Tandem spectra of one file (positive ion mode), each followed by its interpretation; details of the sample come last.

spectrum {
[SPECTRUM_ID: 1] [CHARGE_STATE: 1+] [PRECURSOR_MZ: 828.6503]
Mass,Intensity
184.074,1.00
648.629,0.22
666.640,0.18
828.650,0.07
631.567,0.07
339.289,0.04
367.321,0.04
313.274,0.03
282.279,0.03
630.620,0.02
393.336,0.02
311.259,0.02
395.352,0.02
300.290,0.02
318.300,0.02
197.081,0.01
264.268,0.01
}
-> The ion is C47H91NO8P+. Class: Glycerophospholipids. Retention 1170 s.
Assigned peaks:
  339.289 C21H39O3+
  631.567 C41H75O4+
  648.629 C42H82NO3+
  666.640 C42H84NO4+
  828.650 precursor

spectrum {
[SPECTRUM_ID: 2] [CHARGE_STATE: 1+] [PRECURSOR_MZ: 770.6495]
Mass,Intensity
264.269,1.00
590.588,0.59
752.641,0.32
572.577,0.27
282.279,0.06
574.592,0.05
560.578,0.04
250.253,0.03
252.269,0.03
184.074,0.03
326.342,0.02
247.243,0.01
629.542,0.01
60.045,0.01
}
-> [M+H]+ of HexCer 18:1;O2/21:0, C45H87NO8 (rule-based lipid annotation). Retention 1174 s.
Assigned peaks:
  264.269 C18H34N+
  282.279 C18H36NO+
  560.578 C38H74NO+
  572.577 C39H74NO+
  574.592 C39H76NO+
  590.588 C39H76NO2+
  752.641 C45H86NO7+

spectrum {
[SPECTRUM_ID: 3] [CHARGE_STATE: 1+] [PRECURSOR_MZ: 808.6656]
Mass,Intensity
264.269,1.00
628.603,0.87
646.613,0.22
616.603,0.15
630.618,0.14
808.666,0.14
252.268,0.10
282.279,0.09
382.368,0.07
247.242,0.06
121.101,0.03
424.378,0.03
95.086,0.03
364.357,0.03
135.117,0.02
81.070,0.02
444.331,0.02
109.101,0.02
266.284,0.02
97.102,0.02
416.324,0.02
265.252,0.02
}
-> [M+H]+ of HexCer 18:1;O2/24:2, C48H89NO8 (rule-based lipid annotation). Retention 1177 s.
Assigned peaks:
  247.242 C18H31+
  252.268 C17H34N+
  264.269 C18H34N+
  282.279 C18H36NO+
  382.368 C24H48NO2+
  616.603 C41H78NO2+
  628.603 C42H78NO2+
  630.618 C42H80NO2+
  646.613 C42H80NO3+
  808.666 precursor

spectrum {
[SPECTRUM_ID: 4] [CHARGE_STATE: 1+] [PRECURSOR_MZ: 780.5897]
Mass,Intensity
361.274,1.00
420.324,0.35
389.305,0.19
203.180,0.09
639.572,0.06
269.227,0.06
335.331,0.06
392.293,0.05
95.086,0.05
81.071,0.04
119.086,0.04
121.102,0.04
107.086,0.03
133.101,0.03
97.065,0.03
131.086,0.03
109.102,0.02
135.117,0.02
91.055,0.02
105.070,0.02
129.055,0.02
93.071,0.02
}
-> Ion C45H83NO7P+, likely [M+H]+ of C45H82NO7P; structure open. Class: Glycerophospholipids. Retention 1177 s.
Assigned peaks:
  81.071 C6H9+
  95.086 C7H11+
  203.180 C15H23+
  269.227 C20H29+
  335.331 C23H43O+
  361.274 C23H37O3+
  389.305 C25H41O3+
  392.293 C20H43NO4P+
  420.324 C22H47NO4P+
  639.572 C43H75O3+

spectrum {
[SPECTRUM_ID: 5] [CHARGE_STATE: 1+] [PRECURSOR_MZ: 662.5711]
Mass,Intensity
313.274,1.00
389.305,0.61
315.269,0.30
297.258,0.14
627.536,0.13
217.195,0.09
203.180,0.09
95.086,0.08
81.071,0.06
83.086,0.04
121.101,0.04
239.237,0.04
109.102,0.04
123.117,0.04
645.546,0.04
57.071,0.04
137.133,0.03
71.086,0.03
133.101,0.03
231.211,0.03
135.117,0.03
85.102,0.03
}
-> Level 3: DG 16:0_22:4 | C41H72O5 | [M+NH4]+. Retention 1172 s.
Assigned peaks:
  81.071 C6H9+
  83.086 C6H11+
  95.086 C7H11+
  121.101 C9H13+
  203.180 C15H23+
  217.195 C16H25+
  297.258 C22H33+
  313.274 C19H37O3+
  315.269 C22H35O+
  389.305 C25H41O3+
  627.536 C41H71O4+

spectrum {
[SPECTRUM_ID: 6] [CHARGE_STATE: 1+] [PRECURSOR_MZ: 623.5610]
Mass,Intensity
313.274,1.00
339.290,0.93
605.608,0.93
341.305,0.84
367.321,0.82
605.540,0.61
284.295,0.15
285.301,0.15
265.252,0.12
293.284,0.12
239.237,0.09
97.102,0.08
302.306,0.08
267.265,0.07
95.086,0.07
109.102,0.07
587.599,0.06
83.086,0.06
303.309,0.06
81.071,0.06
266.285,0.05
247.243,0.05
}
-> Ion formula probably C39H75O5+. Retention 1165 s.
Assigned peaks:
  81.071 C6H9+
  83.086 C6H11+
  95.086 C7H11+
  97.102 C7H13+
  109.102 C8H13+
  239.237 C16H31O+
  247.243 C18H31+
  265.252 C18H33O+
  293.284 C20H37O+
  313.274 C19H37O3+
  339.290 C21H39O3+
  341.305 C21H41O3+
  367.321 C23H43O3+

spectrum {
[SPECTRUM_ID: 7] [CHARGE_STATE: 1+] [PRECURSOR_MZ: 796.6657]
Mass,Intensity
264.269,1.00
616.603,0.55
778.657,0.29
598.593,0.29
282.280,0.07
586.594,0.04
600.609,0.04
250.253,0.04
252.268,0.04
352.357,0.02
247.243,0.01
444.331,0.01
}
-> [M+H]+ of HexCer 18:1;O2/23:1, C47H89NO8 (rule-based lipid annotation). Double-bond positions are not determined. Retention 1173 s.
Assigned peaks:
  264.269 C18H34N+
  282.280 C18H36NO+
  586.594 C40H76NO+
  598.593 C41H76NO+
  600.609 C41H78NO+
  616.603 C41H78NO2+
  778.657 C47H88NO7+

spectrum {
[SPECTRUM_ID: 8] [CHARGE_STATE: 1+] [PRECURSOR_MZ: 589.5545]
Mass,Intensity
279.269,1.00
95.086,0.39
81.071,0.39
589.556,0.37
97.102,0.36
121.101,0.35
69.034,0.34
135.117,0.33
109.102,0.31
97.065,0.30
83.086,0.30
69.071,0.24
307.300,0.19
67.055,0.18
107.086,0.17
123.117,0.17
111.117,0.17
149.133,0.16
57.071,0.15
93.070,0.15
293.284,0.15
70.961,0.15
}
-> Ion formula probably C39H73O3+. Another ion of the same compound would help confirm this. Retention 1170 s.
Assigned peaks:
  57.071 C4H9+
  67.055 C5H7+
  69.034 C4H5O+
  69.071 C5H9+
  81.071 C6H9+
  83.086 C6H11+
  93.070 C7H9+
  95.086 C7H11+
  97.065 C6H9O+
  97.102 C7H13+
  107.086 C8H11+
  109.102 C8H13+
  111.117 C8H15+
  121.101 C9H13+
  123.117 C9H15+
  135.117 C10H15+
  149.133 C11H17+
  279.269 C19H35O+
  293.284 C20H37O+
  307.300 C21H39O+
  589.556 precursor

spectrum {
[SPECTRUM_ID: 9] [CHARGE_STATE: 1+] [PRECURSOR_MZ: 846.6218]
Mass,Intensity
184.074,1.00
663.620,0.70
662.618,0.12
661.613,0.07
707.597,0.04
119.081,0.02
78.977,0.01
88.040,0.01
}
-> [M+H]+ of PS 40:1, C46H88NO10P. Retention 1170 s.
Assigned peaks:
  661.613 C43H81O4+

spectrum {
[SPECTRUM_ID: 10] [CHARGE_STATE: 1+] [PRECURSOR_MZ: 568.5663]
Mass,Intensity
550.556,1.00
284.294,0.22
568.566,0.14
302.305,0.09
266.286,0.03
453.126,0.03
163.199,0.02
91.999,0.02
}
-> [M+H]+ of Cer 36:0;O2, C36H73NO3. Retention 1167 s.
Assigned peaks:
  284.294 C18H38NO+
  302.305 C18H40NO2+
  550.556 C36H72NO2+
  568.566 precursor

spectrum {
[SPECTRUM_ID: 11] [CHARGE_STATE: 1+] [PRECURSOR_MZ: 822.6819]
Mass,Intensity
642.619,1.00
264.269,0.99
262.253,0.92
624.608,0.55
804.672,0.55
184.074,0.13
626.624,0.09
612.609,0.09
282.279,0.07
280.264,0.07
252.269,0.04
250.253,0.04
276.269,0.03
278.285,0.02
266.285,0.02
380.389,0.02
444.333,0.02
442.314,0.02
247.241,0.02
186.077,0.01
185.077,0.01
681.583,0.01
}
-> Level 3: HexCer 43:3;O2 | C49H91NO8 | [M+H]+. Retention 1177 s.
Assigned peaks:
  262.253 C18H32N+
  264.269 C18H34N+
  280.264 C18H34NO+
  282.279 C18H36NO+
  612.609 C42H78NO+
  624.608 C43H78NO+
  626.624 C43H80NO+
  642.619 C43H80NO2+
  804.672 C49H90NO7+

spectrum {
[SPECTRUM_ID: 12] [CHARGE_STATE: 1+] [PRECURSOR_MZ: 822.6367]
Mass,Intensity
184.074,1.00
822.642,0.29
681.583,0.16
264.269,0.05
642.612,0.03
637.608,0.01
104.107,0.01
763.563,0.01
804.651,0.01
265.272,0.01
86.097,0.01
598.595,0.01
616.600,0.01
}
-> ether phosphatidylcholine; PC O-40:5; C48H88NO7P; [M+H]+. Retention 1169 s.
Assigned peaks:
  264.269 C18H34N+
  822.642 precursor

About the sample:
Source: Mus musculus
Mass spectrometer: Q Exactive
Study design: LC-MS/MS data from mouse whole brain lipid extracts and lipid standard mixes were acquired to support FDR-controlled metabolite annotation for imaging mass spectrometry. The runs differ mainly in collision energy and sample type (brain extract vs standard mix).
Extract: chloroform lipid extract, 3x diluted
Genotype: wild type
Material: whole brain
Title: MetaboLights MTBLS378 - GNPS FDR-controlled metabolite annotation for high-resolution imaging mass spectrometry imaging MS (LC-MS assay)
Tags: GNPS Metabolomics MetaboLights
